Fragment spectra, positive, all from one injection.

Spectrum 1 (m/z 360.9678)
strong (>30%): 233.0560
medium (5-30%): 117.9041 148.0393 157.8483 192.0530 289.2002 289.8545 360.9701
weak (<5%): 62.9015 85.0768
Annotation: Unknown. Retention time: 26 s.

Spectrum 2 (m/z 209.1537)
strong (>30%): 71.0495 [C4H7O+] 123.0805 [C8H11O+] 151.1117 [C10H15O+] 209.1541 [precursor]
medium (5-30%): 99.0440 [C5H7O2+] 107.0857 [C8H11+] 109.0649 [C7H9O+] 109.1014 [C8H13+] 121.1011 [C9H13+] 131.0856 [C10H11+] 133.1015 [C10H13+] 135.0803 [C9H11O+] 173.1329 [C13H17+] 191.1429 [C13H19O+]
Annotation: The ion is C13H21O2+. Retention time: 162 s.

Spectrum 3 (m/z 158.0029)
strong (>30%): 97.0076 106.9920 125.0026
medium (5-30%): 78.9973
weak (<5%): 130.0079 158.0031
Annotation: No annotation. Retention time: 133 s.

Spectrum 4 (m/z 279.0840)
strong (>30%): 261.0735 [C12H14NaO5+] 279.0844 [precursor]
medium (5-30%): 80.9481 149.0233 [C8H5O3+]
weak (<5%): 70.9823 195.0252
Annotation: C12H16NaO6+; most likely C12H16O6 as [M+Na]+. No structure assigned. Retention time: 159 s.

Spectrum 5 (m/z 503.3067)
strong (>30%): 89.0598 [C4H9O2+ (*CCOCCO)] 133.0858 [C6H13O3+ (*CCOCCOCCO)]
medium (5-30%): 87.0442 [C4H7O2+] 98.0013 103.0392 [C4H7O3+] 173.0419 229.1250 236.8074 243.8203 285.7564 316.0666
Annotation: [M+H]+ of C22H46O12: undecaethylene glycol, OCCOCCOCCOCCOCCOCCOCCOCCOCCOCCOCCO. Class: Organooxygen compounds. Retention time: 152 s.
Chance of each structure for C22H46O12 [M+H]+: 0.95 undecaethylene glycol, OCCOCCOCCOCCOCCOCCOCCOCCOCCOCCOCCO | 0.05 not listed

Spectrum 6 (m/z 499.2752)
strong (>30%): 87.0443 [C4H7O2+] 89.0599 [C4H9O2+] 99.0441 [C5H7O2+] 133.0861 [C6H13O3+]
medium (5-30%): 69.0339 [C4H5O+] 73.0285 [C3H5O2+] 83.0494 [C5H7O+] 93.8590 111.0443 [C6H7O2+] 125.0601 [C7H9O2+] 151.0960 [C6H15O4+] 155.0705 [C8H11O3+] 261.7339 315.8838
Annotation: C22H43O12+; most likely C22H42O12 as [M+H]+. No structure assigned. Retention time: 144 s.
Chance of each structure for C22H42O12 [M+H]+: 0.43 OCCOCCOCCOCCOC1COC2C(OCCOCCOCCOCCO)COC12 | 0.11 O=C(CCCCC(=O)OCCOCCOCCOCCO)OCCOCCOCCOCCO | 0.46 not listed

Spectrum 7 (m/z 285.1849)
strong (>30%): 239.1797 [C18H23+] 285.1847 [precursor]
medium (5-30%): 81.0701 [C6H9+] 95.0854 [C7H11+] 107.0855 [C8H11+] 117.0694 [C9H9+] 131.0855 [C10H11+] 145.1013 [C11H13+] 157.1015 [C12H13+] 183.1166 [C14H15+] 197.1337 211.1485 [C16H19+] 257.1906 [C18H25O+] 267.1743 [C19H23O+]
Annotation: The ion is C19H25O2+. Retention time: 184 s.

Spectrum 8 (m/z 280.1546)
strong (>30%): 85.0285 [C4H5O2+] 280.1548 [precursor]
medium (5-30%): 60.0812 [C3H10N+] 221.0808 [C12H13O4+]
weak (<5%): 53.8993 91.0548 [C7H7+]
Annotation: The ion is C15H22NO4+. Class: Fatty Acyls. Retention time: 121 s.

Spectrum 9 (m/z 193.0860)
strong (>30%): 165.0546 [C9H9O3+] 193.0860 [precursor]
medium (5-30%): 55.0183 [C3H3O+] 56.9653 91.0544 [C7H7+] 93.0700 [C7H9+] 105.0699 [C8H9+] 119.0854 [C9H11+] 133.1012 135.0807 [C9H11O+] 147.0802 [C10H11O+] 147.1173 151.1117 175.0756 [C11H11O2+]
Annotation: The ion is C11H13O3+. May be an in-source fragment. Retention time: 159 s.

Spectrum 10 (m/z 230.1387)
strong (>30%): 230.1387 [precursor]
medium (5-30%): 70.0652 [C4H8N+] 79.0213 85.0285 [C4H5O2+] 86.0966 [C5H12N+] 98.0964 [C6H12N+] 128.1071 [C7H14NO+] 128.9834 142.0865 [C7H12NO2+] 143.0899 152.0703 [C8H10NO2+] 212.1280 [C11H18NO3+]
weak (<5%): 56.9654 161.1886
Annotation: The ion is C11H20NO4+. Retention time: 23 s.

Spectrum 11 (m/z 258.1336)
strong (>30%): 97.0284 [C5H5O2+] 112.0394 [C5H6NO2+] 143.0577 212.1282 [C11H18NO3+] 258.1344 [precursor]
medium (5-30%): 70.0657 [C4H8N+] 81.0336 [C5H5O+] 86.0965 [C5H12N+] 104.1071 [C5H14NO+] 112.0997 164.1068 [C10H14NO+] 168.1017 [C9H14NO2+] 182.1175 [C10H16NO2+] 210.1125 [C11H16NO3+]
Annotation: The ion is C12H20NO5+. Class: Carboxylic acids and derivatives. Retention time: 23 s.

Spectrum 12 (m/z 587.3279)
strong (>30%): 87.0443 [C4H7O2+] 89.0598 [C4H9O2+] 99.0442 [C5H7O2+] 133.0860 [C6H13O3+]
medium (5-30%): 69.0340 [C4H5O+] 80.0133 83.0494 [C5H7O+] 95.0490 [C6H7O+] 111.0442 [C6H7O2+] 125.0599 [C7H9O2+] 131.0705 [C6H11O3+] 155.0714 165.8220 177.1116 [C8H17O4+]
Annotation: The ion is C26H51O14+. Retention time: 154 s.

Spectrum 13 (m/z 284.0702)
strong (>30%): 241.0644 [C10H13N2O3S+] 284.0701 [precursor]
medium (5-30%): 117.0546 [C5H9O3+] 164.0157 [C8H6NOS+] 180.9945 196.9900 [C8H5O4S+] 200.0374 [C8H10NO3S+] 208.0833 214.9996 222.0216 [C10H8NO3S+] 224.0379 [C10H10NO3S+] 242.0482 [C10H12NO4S+] 267.0446 [C11H11N2O4S+]
weak (<5%): 183.1983
Annotation: C11H14N3O4S+; most likely C11H13N3O4S as [M+H]+. No structure assigned. Retention time: 120 s.

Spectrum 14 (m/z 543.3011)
strong (>30%): 87.0443 [C4H7O2+] 89.0598 [C4H9O2+] 99.0442 [C5H7O2+] 133.0860 [C6H13O3+]
medium (5-30%): 69.0339 [C4H5O+] 73.0288 [C3H5O2+] 83.0492 [C5H7O+] 95.0494 [C6H7O+] 111.0441 [C6H7O2+] 125.0597 [C7H9O2+] 131.0708 [C6H11O3+] 137.0602 [C8H9O2+] 155.0703 [C8H11O3+] 177.1129 [C8H17O4+]
Annotation: C24H47O13+; most likely C24H46O13 as [M+H]+. No structure assigned. Retention time: 150 s.
Chance of each structure for C24H46O13 [M+H]+: 0.09 OCCOCCOCCOCCOCCOC1COC2C(OCCOCCOCCOCCO)COC12 (in silico) | 0.04 O=C(O)CCCCC(=O)OCCOCCOCCOCCOCCOCCOCCOCCOCCO | 0.87 not listed

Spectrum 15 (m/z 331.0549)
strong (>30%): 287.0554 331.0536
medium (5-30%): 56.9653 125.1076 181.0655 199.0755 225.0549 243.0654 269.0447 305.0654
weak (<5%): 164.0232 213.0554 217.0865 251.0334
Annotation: Unknown. Retention time: 20 s.

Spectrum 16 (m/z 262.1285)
strong (>30%): 72.0811 [C4H10N+] 118.0863 [C5H12NO2+] 198.1126 [C10H16NO3+] 216.1233 [C10H18NO4+] 244.1183 [C11H18NO5+] 262.1288 [precursor]
medium (5-30%): 84.0810 [C5H10N+] 85.0286 [C4H5O2+] 97.0285 [C5H5O2+] 127.0392 [C6H7O3+] 130.0864 [C6H12NO2+] 143.0578 196.0970 [C10H14NO3+] 234.1339 [C10H20NO5+]
Annotation: The ion is C11H20NO6+. Class: Carboxylic acids and derivatives. Retention time: 21 s.

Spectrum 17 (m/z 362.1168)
strong (>30%): 149.0712 [C8H9N2O+] 168.1021 [C9H14NO2+] 298.1554 [C17H20N3O2+] 362.1169 [precursor]
medium (5-30%): 120.0808 [C8H10N+] 136.0759 [C8H10NO+] 150.0917 [C9H12NO+] 151.0994 [C9H13NO+•] 166.0864 [C9H12NO2+] 195.0225 214.0534 [C9H12NO3S+]
weak (<5%): 212.8272 266.1286 283.1320
Annotation: Level 3: C17H19N3O4S | [M+H]+ | Omeprazole sulfone or isomer | COc1ccc2[nH]c(S(=O)(=O)Cc3ncc(C)c(OC)c3C)nc2c1. (Organoheterocyclic compounds > Benzimidazoles). Retention time: 188 s.

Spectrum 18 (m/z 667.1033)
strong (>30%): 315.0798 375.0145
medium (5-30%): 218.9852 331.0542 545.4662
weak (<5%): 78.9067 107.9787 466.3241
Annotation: Not annotated. Retention time: 20 s.

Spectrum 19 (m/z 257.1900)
strong (>30%): 159.1171 [C12H15+] 199.1481 [C15H19+] 225.0419 239.1797 [C18H23+] 257.1900 [precursor]
medium (5-30%): 81.0701 [C6H9+] 97.0648 [C6H9O+] 105.0700 [C8H9+] 140.0683 143.0855 [C11H11+] 157.1012 [C12H13+] 161.1328 [C12H17+] 183.1166 [C14H15+] 197.1320 [C15H17+]
Annotation: The ion is C18H25O+. Retention time: 184 s.
Chance of each structure: 0.09 CC12CCC3=C4CCCCC4(O)CCC3C1CCC2=O as [M+H-H2O]+ | 0.06 CC12CCC3=C4CCCC=C4CCC3C1CCC2=O as [M+H]+ | 0.05 19-Nordehydroepiandrosterone, CC12CCC3C4CCC(O)CC4=CCC3C1CCC2=O as [M+H-H2O]+ | 0.80 not listed

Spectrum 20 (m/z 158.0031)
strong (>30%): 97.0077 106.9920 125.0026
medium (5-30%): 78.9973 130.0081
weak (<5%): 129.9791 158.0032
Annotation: Not annotated. Retention time: 98 s.

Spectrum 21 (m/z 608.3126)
strong (>30%): 89.0598 [C4H9O2+] 133.0860 [C6H13O3+]
medium (5-30%): 62.0561 87.0443 [C4H7O2+] 98.1170 131.0705 [C6H11O3+] 148.9973 177.1117 [C8H17O4+] 406.9247
Annotation: C24H50NO16+; most likely C24H46O16 as [M+NH4]+. No structure assigned. Class: Organooxygen compounds. Retention time: 132 s.
Chance of each structure for C24H46O16 [M+NH4]+: 0.12 O=C(O)C1OC(OCCOCCOCCOCCOCCOCCOCCOCCOCCO)C(O)C(O)C1O (in silico) | 0.88 not listed

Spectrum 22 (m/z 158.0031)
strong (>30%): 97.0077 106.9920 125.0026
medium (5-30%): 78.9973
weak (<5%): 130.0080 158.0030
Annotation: Unassigned. Retention time: 114 s.

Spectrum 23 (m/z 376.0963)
strong (>30%): 149.0712 [C8H9N2O+ (*c1nc2cc(OC)ccc2[nH]1)] 228.0328 [C9H10NO4S+ (*S(=O)Cc1ncc(C(=O)O)c(OC)c1C)]
medium (5-30%): 168.0660 [C8H10NO3+ (*c1ncc(C(=O)O)c(OC)c1C)] 179.0270 [C8H7N2OS+] 181.0731 [C9H11NO3+•] 198.0772 [C9H12NO4+] 210.0221 [C9H8NO3S+]
weak (<5%): 135.0681 150.0552 [C8H8NO2+] 152.0166 179.0127 180.0659 [C9H10NO3+ (*Cc1ncc(C(=O)O)c(OC)c1C)] 196.0037 333.2873
Annotation: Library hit: O=S(Cc1ncc(C(=O)O)c(OC)c1C)c1nc2cc(OC)ccc2[nH]1; C17H17N3O5S; [M+H]+. Retention time: 150 s.

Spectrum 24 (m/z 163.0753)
strong (>30%): 105.0336 [C7H5O+]
medium (5-30%): 120.0447 163.0755 [precursor]
Annotation: The ion is C10H11O2+. Retention time: 29 s.
Chance of each structure for C10H10O2 [M+H]+: 0.48 Benzoylacetone, CC(=O)CC(=O)c1ccccc1 | 0.10 Allyl benzoate, C=CCOC(=O)c1ccccc1 | 0.42 not listed

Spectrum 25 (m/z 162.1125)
strong (>30%): 162.1126 [precursor]
medium (5-30%): 60.0813 [C3H10N+] 85.0286 [C4H5O2+] 102.0915 [C5H12NO+] 103.0391 [C4H7O3+]
weak (<5%): 98.0600 116.0707
Annotation: The ion is C7H16NO3+. Retention time: 19 s.

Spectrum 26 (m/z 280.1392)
strong (>30%): 216.1231 [C10H18NO4+] 244.1182 [C11H18NO5+] 262.1286 [C11H20NO6+]
medium (5-30%): 72.0811 [C4H10N+] 84.0809 97.0285 [C5H5O2+] 118.0865 [C5H12NO2+] 127.0397 [C6H7O3+] 130.0867 196.0974 [C10H14NO3+] 198.1124 [C10H16NO3+] 234.1345 [C10H20NO5+]
weak (<5%): 102.0916 143.0573
Annotation: Level 3: related to the [M+H]+ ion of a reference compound, CC(C)CC(NC(C=O)C(O)C(O)C(O)CO)C(=O)O, with -CH2 (-14.0157 Da). (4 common, 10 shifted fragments) Likely C11H21NO7, observed as [M+H]+. Likely change: one CH2 fewer (demethylated form or lower homolog). Treat the relationship as a lead only. Retention time: 22 s.

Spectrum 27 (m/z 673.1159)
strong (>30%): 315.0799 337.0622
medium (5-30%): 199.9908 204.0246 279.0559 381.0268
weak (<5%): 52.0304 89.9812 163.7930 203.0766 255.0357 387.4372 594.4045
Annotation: No annotation. Retention time: 19 s.

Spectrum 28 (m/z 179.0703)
strong (>30%): 105.0699 [C8H9+] 119.0492 [C8H7O+] 133.0648 [C9H9O+] 161.0600 [C10H9O2+] 179.0706 [precursor]
medium (5-30%): 69.0337 [C4H5O+] 79.0544 [C6H7+] 91.0545 [C7H7+] 105.0338 [C7H5O+] 133.1011 137.0960 151.0756 [C9H11O2+] 151.1115 161.0966
Annotation: The ion is C10H11O3+. May be an in-source fragment. Retention time: 159 s.

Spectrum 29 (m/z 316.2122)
strong (>30%): 102.0915 [C5H12NO+] 316.2122 [precursor]
medium (5-30%): 62.0606 [C2H8NO+] 81.0700 [C6H9+] 115.0390 [C5H7O3+] 123.1169 [C9H15+]
weak (<5%): 84.0807 128.1074 148.0721 214.7841
Annotation: C16H30NO5+; most likely C16H29NO5 as [M+H]+. No structure assigned. Class: Fatty Acyls. Retention time: 111 s.
Chance of each structure for C16H29NO5 [M+H]+: 0.11 COC(=O)CCC(=O)OCCN1C(C)(C)CC(O)CC1(C)C | 0.03 CC1(C)CC(OC(=O)CCCC(=O)O)CC(C)(C)N1CCO (in silico) | 0.03 COC(=O)CCC(=O)OC1CC(C)(C)N(CCO)C(C)(C)C1 (in silico) | 0.83 not listed

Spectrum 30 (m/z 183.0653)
strong (>30%): 95.0492 [C6H7O+] 123.0442 [C7H7O2+] 155.0704 [C8H11O3+]
medium (5-30%): 67.0546 [C5H7+] 95.0855 113.9637 123.0805 132.9590 137.0958 140.0469 [C7H8O3+•] 155.9747 177.9563 183.0651 [precursor]
weak (<5%): 165.0910
Annotation: Formula C9H10O4, ion [M+H]+. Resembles Syringaldehyde (O=Cc1cc(OC)c(O)c(OC)c1) but not peak for peak; possibly an isomer. (Benzenoids / Phenols). Retention time: 143 s.

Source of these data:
Sample origin: Homo sapiens
Mass spectrometer: Q Exactive
Sample metadata: material: plasma; clinical group: osteoarthritis
Project: 05122022 Osteoarthritis plasma
